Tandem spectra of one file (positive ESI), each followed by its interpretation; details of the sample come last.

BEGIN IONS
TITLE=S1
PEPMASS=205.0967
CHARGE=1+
91.0540 8 C7H7+
111.0427 6
115.0542 19 C9H7+ (loss of C2H6N2O2)
116.0570 4
117.0581 14
118.0643 100 C8H8N+ from *c1c[nH]c2ccccc12
119.0689 10
128.0468 3
129.0550 4
130.0644 19 C9H8N+ indolylmethyl (quinolinium)
131.0722 3
132.0444 8
132.0798 24 C9H10N+ from *Cc1c[nH]c2ccccc12
133.0842 2
140.0490 3
142.0647 21 C10H8N+ (loss of CH5NO2)
143.0714 53 C10H9N+•
144.0797 41 C10H10N+ (loss of CH3NO2)
145.0821 5
146.0594 98 C9H8NO+ (loss of C2H5NO)
147.0618 10
155.0574 3
159.0916 14 C10H11N2+ tryptophan immonium
160.0399 4
160.0761 7
170.0589 17 C11H8NO+ (loss of H2O + NH3)
178.0484 9
188.0704 10 C11H10NO2+ (loss of NH3)
END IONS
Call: Neutral formula C11H12N2O2 ([M+H]+); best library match Tryptophan, SMILES NC(Cc1c[nH]c2ccccc12)C(=O)O. Class: Indoles and derivatives. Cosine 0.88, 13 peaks. Elutes at 56 s.

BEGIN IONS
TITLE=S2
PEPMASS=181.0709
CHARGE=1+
77.0381 8
78.0338 6 C5H4N+
95.0487 5
96.0544 9 C4H6N3+ (loss of C3H3NO2)
97.0473 2
105.0333 26
106.0319 3
108.0541 6
109.0277 8
110.0330 3
110.0708 13 C5H8N3+ (loss of C2HNO2)
113.0341 5 C4H5N2O2+ (loss of C3H4N2)
122.0579 10
123.0429 7
124.0497 100 C5H6N3O+ (loss of C2H3NO)
125.0547 7
135.0618 7
137.0812 7 C6H9N4+ (loss of CO2)
138.0652 39 C6H8N3O+ (loss of HNCO)
139.0668 3
142.0608 3
163.0612 14 C7H7N4O+ (loss of H2O)
181.0716 52 C7H9N4O2+ precursor
END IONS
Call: Ion C7H9N4O2+, likely [M+H]+ of C7H8N4O2; structure open. Elutes at 37 s.
Structure candidates for C7H8N4O2 [M+H]+, most likely first: Theobromine, Cn1cnc2c1c(=O)[nH]c(=O)n2C: 0.16; 3,7-dimethyl-9H-purine-6,8-dione, Cn1cnc(=O)c2c1[nH]c(=O)n2C: 0.07; 1,7-dimethyl-9H-purine-6,8-dione, Cn1cnc2[nH]c(=O)n(C)c2c1=O: 0.05; 1,9-dimethyl-7H-purine-6,8-dione, Cn1cnc2c([nH]c(=O)n2C)c1=O: 0.04; something else: 0.68

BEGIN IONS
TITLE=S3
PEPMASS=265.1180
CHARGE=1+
83.0600 4 C4H7N2+
84.0439 47 C4H6NO+
85.0473 3
91.0537 49 C7H7+ benzyl/tropylium
92.0567 4
101.0707 3 C4H9N2O+
129.0652 5 C5H9N2O2+
130.0492 100 C5H8NO3+ from *C(CCC(N)=O)C(=O)O
131.0520 5
136.0750 13 C8H10NO+ from *NC(=O)Cc1ccccc1
145.0641 12
147.0759 5 C5H11N2O3+ from *NC(CCC(N)=O)C(=O)O
165.0549 3
191.0685 4
END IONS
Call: Phenylacetylglutamine, C13H16N2O4, [M+H]+, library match (level 2). SMILES NC(=O)CCC(NC(=O)Cc1ccccc1)C(=O)O. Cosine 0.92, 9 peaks. Elutes at 45 s.

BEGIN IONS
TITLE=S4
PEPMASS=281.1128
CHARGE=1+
72.0817 4
74.0240 6 C2H4NO2+
74.0606 9 C3H8NO+
88.0751 5 C4H10NO+
91.0536 11 C7H7+
98.0942 8
103.0530 17 C8H7+
105.0337 4 C7H5O+
105.0694 13 C8H9+
106.0423 4
107.0489 10 C7H7O+
114.0911 5 C6H12NO+
116.1062 14
119.0483 17 C8H7O+
120.0799 100 C8H10N+
121.0634 4
121.0828 7
129.0705 5
131.0472 8
132.0995 4
133.0640 17 C9H9O+
134.0706 12
145.0636 11 C10H9O+
149.0595 20 C9H9O2+
151.0737 9 C9H11O2+
157.0647 6 C11H9O+
163.0737 16 C10H11O2+
166.0862 9 C9H12NO2+
175.0763 5
177.0909 13 C11H13O2+
181.0878 8
189.0900 8 C12H13O2+ (loss of CH4N2O3)
191.0683 4 C11H11O3+ (loss of C2H6N2O2)
207.1018 13 C12H15O3+ (loss of CH2N2O2)
224.1293 8
235.1078 4 C12H15N2O3+ (loss of CH2O2)
END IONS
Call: Ion C13H17N2O5+, likely [M+H]+ of C13H16N2O5; structure open. Elutes at 75 s.
Structure candidates for C13H16N2O5 [M+H]+, most likely first: H-phe-asp-oh, NC(Cc1ccccc1)C(=O)NC(CC(=O)O)C(=O)O: 0.12; beta-aspartyl-phenylalanine, NC(CC(=O)NC(Cc1ccccc1)C(=O)O)C(=O)O: 0.12; Asp-Phe, NC(CC(=O)O)C(=O)NC(Cc1ccccc1)C(=O)O: 0.12; O=C(O)NCCC(=O)NC(Cc1ccccc1)C(=O)O (in silico): 0.04; something else: 0.60

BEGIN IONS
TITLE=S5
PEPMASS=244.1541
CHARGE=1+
83.0472 3
84.0446 8 C4H6NO+
84.0791 3
85.0280 100 C4H5O2+
91.0538 3
105.0323 2
106.0366 2
107.0434 2
109.0279 10 C6H5O2+
118.0645 8 C8H8N+
130.0499 16 C5H8NO3+
142.0624 3
143.0720 4
144.0777 4
144.1009 5 C7H14NO2+
146.0591 19 C9H8NO+ (loss of C3H14O3)
147.0740 3
148.0762 2
160.0769 3
170.0566 3
185.0802 4 C9H13O4+ (loss of C3H9N)
188.0684 7
END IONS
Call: Lipid: CAR 5:1 (C12H21NO4, [M+H]+). Elutes at 74 s.

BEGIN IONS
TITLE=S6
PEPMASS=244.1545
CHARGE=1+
84.0456 8
84.0806 6 C5H10N+
85.0280 100 C4H5O2+
85.0495 5
105.0331 7 C7H5O+
109.0280 17 C6H5O2+
110.9875 7
130.0497 14 C5H8NO3+
144.0791 15 C10H10N+
144.1013 9 C7H14NO2+
146.0595 10 C9H8NO+ (loss of C3H14O3)
164.0782 6
185.0807 5 C9H13O4+ (loss of C3H9N)
187.0937 8
188.0683 11
212.0779 5
END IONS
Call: Level 3: CAR 5:1 | C12H21NO4 | [M+H]+. Elutes at 65 s.

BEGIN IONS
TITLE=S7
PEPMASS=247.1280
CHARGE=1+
74.0231 17 C2H4NO2+
79.0541 11 C6H7+
83.0493 17 C5H7O+
84.0431 10 C4H6NO+
85.0285 66 C4H5O2+
86.0963 100 C5H12N+
91.0545 18 C7H7+
107.0489 22 C7H7O+
109.0641 6 C7H9O+
111.0444 10 C6H7O2+
118.0638 9 C8H8N+
125.0631 5
130.0500 11 C5H8NO3+
132.0433 15 C8H6NO+
132.1040 16
134.0587 40 C8H8NO+
141.1036 6
142.0305 10
144.0783 22
146.0571 38
146.0835 5
153.0532 8 C8H9O3+ (loss of C2H10N2O2)
155.1166 28 C8H15N2O+ (loss of C2H4O4)
184.1022 6
187.1017 9
188.0685 7
201.1021 5
201.1252 11
END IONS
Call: Ion C10H19N2O5+, likely [M+H]+ of C10H18N2O5; structure open. Elutes at 40 s.

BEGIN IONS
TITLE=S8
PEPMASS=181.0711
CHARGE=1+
77.0379 24
78.0332 9 C5H4N+
83.0604 7 C4H7N2+ (loss of C3H2N2O2)
95.0487 13
96.0476 8
105.0341 68
106.0350 12
108.0558 11 C5H6N3+ (loss of C2H3NO2)
109.0287 11
110.0706 22 C5H8N3+ (loss of C2HNO2)
111.0545 3
113.0329 6
122.0585 8
123.0424 8
124.0492 100 C5H6N3O+ (loss of C2H3NO)
125.0228 2
125.0517 5
135.0257 2
135.0663 13 C6H7N4+ (loss of CH2O2)
137.0807 8 C6H9N4+ (loss of CO2)
138.0655 51 C6H8N3O+ (loss of HNCO)
139.0685 4
142.0571 3
163.0611 17 C7H7N4O+ (loss of H2O)
181.0712 67 C7H9N4O2+ precursor
END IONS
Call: Ion C7H9N4O2+, likely [M+H]+ of C7H8N4O2; structure open. Elutes at 39 s.
Structure candidates for C7H8N4O2 [M+H]+, most likely first: Theobromine, Cn1cnc2c1c(=O)[nH]c(=O)n2C: 0.16; 3,7-dimethyl-9H-purine-6,8-dione, Cn1cnc(=O)c2c1[nH]c(=O)n2C: 0.07; 1,7-dimethyl-9H-purine-6,8-dione, Cn1cnc2[nH]c(=O)n(C)c2c1=O: 0.05; 1,9-dimethyl-7H-purine-6,8-dione, Cn1cnc2c([nH]c(=O)n2C)c1=O: 0.04; something else: 0.68

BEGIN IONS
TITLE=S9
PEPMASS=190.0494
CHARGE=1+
81.0321 4
89.0380 9 C7H5+
91.0498 3
111.0428 3
116.0487 31 C8H6N+ (loss of C2H2O3)
117.0546 5
118.0636 10
128.1059 6
144.0434 38 C9H6NO+ (loss of CH2O2)
144.0770 3
145.0472 3
146.0587 17
147.0658 6
162.0548 100 C9H8NO2+ (loss of CO)
162.0893 6
163.0573 10
END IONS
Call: Tentative: Kynurenic acid (C10H7NO3, [M+H]+), O=C(O)c1cc(=O)c2ccccc2[nH]1, or a close isomer. Could also be 1-oxo-1,2-dihydroisoquinoline-3-carboxylic acid (O=C(O)c1cc2ccccc2c(=O)[nH]1). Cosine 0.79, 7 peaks. Elutes at 65 s.

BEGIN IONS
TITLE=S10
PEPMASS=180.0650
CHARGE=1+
77.0386 30 C6H5+
78.0421 2
95.0484 18 C6H7O+ (loss of C3H3NO2)
105.0338 100 C7H5O+ (loss of C2H5NO2)
106.0378 6
END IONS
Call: Ion formula C9H10NO3+; adduct and structure open. Elutes at 73 s.

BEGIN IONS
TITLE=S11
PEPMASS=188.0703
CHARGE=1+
81.0333 7 C5H5O+
91.0540 18 C7H7+ (loss of C4H3NO2)
110.0604 5
110.9897 12
115.0538 16 C9H7+ (loss of C2H3NO2)
116.0481 21 C8H6N+ (loss of C3H4O2)
117.0557 9
118.0652 30 C8H8N+ (loss of C3H2O2)
132.0450 5
134.0593 6 C8H8NO+ (loss of C3H2O)
143.0729 20 C10H9N+•
144.0443 36 C9H6NO+ (loss of C2H4O)
144.0797 16 C10H10N+ (loss of CO2)
145.0487 5
146.0585 12 C9H8NO+ (loss of C2H2O)
147.0689 5
162.0541 100 C9H8NO2+ (loss of C2H2)
163.0593 12
186.0585 6
END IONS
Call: Ion formula C11H10NO2+; adduct and structure open. Elutes at 61 s.

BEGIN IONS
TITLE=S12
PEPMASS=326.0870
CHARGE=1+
91.0530 3
115.0745 5 C6H11O2+
130.0484 18 C5H8NO3+
132.0435 100 C8H6NO+
133.0481 7
134.0593 33 C8H8NO+
136.0756 4
138.0530 3
141.0176 4 C6H5O4+
147.0776 3
150.0546 6 C8H8NO2+
151.0545 3
152.0691 10 C8H10NO2+
181.0702 3
213.0465 3
244.0986 2
END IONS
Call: Ion C14H16NO8+, likely [M+H]+ of C14H15NO8; structure open. Elutes at 50 s.
Structure candidates for C14H15NO8 [M+H]+, most likely first: O=C1Nc2ccccc2C1OC1OC(C(=O)O)C(O)C(O)C1O (in silico): 0.20; Dihyroxy-1H-indole glucuronide I, O=C(O)C1OC(Oc2cc3[nH]ccc3cc2O)C(O)C(O)C1O: 0.04; something else: 0.76

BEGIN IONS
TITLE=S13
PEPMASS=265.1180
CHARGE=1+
83.0593 3 C4H7N2+
84.0439 46 C4H6NO+
85.0471 2
91.0538 42 C7H7+ benzyl/tropylium
92.0574 4
101.0701 2 C4H9N2O+
102.0543 3 C4H8NO2+
129.0652 6 C5H9N2O2+
130.0492 100 C5H8NO3+ from *C(CCC(N)=O)C(=O)O
131.0533 5
136.0747 14 C8H10NO+ from *NC(=O)Cc1ccccc1
145.0643 20
147.0756 6 C5H11N2O3+ from *NC(CCC(N)=O)C(=O)O
163.0494 2
165.0540 6
191.0697 6
END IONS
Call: Putatively Phenylacetylglutamine (C13H16N2O4, [M+H]+): NC(=O)CCC(NC(=O)Cc1ccccc1)C(=O)O. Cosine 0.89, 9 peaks. Elutes at 38 s.

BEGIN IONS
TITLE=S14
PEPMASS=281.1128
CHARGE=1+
74.0583 3
83.0580 4
84.0441 38 C4H6NO+
91.0504 6 C2H7N2O2+
98.0958 7 C6H12N+
103.0527 9
105.0712 11
107.0485 84 C7H7O+
108.0516 5
114.0657 75
116.1073 8
119.0476 12 C8H7O+
120.0791 20
123.0804 5 C8H11O+
126.0192 6
129.0695 10 C10H9+
130.0493 100 C5H8NO3+
131.0507 4
132.0652 3
133.0642 13 C9H9O+
134.0730 5
137.0606 6
145.0661 4
147.0769 7
150.0748 6 C5H12NO4+
151.0751 7 C9H11O2+
152.0680 14
157.0620 3
163.0725 8
166.0868 8
175.0775 4
181.0812 4 C5H13N2O5+
186.0299 4
207.1005 4 C12H15O3+ (loss of CH2N2O2)
224.1237 3
END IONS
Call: Ion C13H17N2O5+, likely [M+H]+ of C13H16N2O5; structure open. Class: Carboxylic acids and derivatives. Elutes at 38 s.
Structure candidates for C13H16N2O5 [M+H]+, most likely first: NC(=O)CCC(NC(=O)Cc1ccc(O)cc1)C(=O)O (in silico): 0.15; 3-hydroxyphenylacetoylglutamine, NC(=O)CCC(NC(=O)Cc1cccc(O)c1)C(=O)O: 0.04; something else: 0.81

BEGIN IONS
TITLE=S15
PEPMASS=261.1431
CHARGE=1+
83.0590 3
84.0441 83 C4H6NO+
86.0972 10
91.0538 50 C7H7+
98.0593 6 C5H8NO+
104.0544 3
108.0734 3
121.0641 27 C8H9O+
122.0667 3
129.0647 3
130.0487 100 C5H8NO3+
132.1036 4
136.0750 10 C8H10NO+
147.0731 4
157.0758 5 C10H9N2+
158.0607 4
167.0742 3
170.1151 6
175.0851 4
180.1058 3
192.0356 4
198.1134 6
201.0180 4
210.0439 4
END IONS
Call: Ion C11H21N2O5+, likely [M+H]+ of C11H20N2O5; structure open. Elutes at 51 s.

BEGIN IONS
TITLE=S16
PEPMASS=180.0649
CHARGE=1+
77.0383 25 C6H5+
95.0484 17 C6H7O+ (loss of C3H3NO2)
105.0338 100 C7H5O+ (loss of C2H5NO2)
106.0377 8
END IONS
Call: Ion formula C9H10NO3+; adduct and structure open. Class: Benzene and substituted derivatives. Elutes at 71 s.

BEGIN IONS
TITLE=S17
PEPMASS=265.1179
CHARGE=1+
79.0538 2
83.0588 3
84.0442 44 C4H6NO+
85.0295 2
85.0458 3
91.0534 50 C7H7+
92.0576 3
100.0760 2
107.0488 3
116.1077 4
119.0478 5
120.0799 7
123.0431 2
129.0656 3 C5H9N2O2+
130.0488 100 C5H8NO3+
131.0522 5
136.0746 14 C8H10NO+
137.0605 5
145.0641 48
146.0637 2
147.0755 5 C5H11N2O3+
163.0492 7
163.0735 2
165.0545 14
166.0860 3
191.0685 22
226.1067 7
END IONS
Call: Formula C13H16N2O4, ion [M+H]+. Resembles Phenylacetylglutamine (NC(=O)CCC(NC(=O)Cc1ccccc1)C(=O)O) but not peak for peak; possibly an isomer. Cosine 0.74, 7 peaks. Elutes at 32 s.

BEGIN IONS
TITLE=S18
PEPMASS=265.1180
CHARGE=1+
83.0600 4 C4H7N2+
84.0440 48 C4H6NO+
85.0474 2
91.0537 47 C7H7+ benzyl/tropylium
92.0573 3
101.0701 3 C4H9N2O+
102.0546 3 C4H8NO2+
129.0650 5 C5H9N2O2+
130.0493 100 C5H8NO3+ from *C(CCC(N)=O)C(=O)O
131.0525 6
136.0749 14 C8H10NO+ from *NC(=O)Cc1ccccc1
145.0638 13
147.0761 6 C5H11N2O3+ from *NC(CCC(N)=O)C(=O)O
165.0545 3
191.0695 5
END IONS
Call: Putatively Phenylacetylglutamine (C13H16N2O4, [M+H]+): NC(=O)CCC(NC(=O)Cc1ccccc1)C(=O)O. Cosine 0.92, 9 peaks. Elutes at 46 s.

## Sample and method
Source: Homo sapiens
Instrument: maXis
Material: urine
Treatment: flash freeze
Study: Urine Storage Study 5.16.22
Keywords: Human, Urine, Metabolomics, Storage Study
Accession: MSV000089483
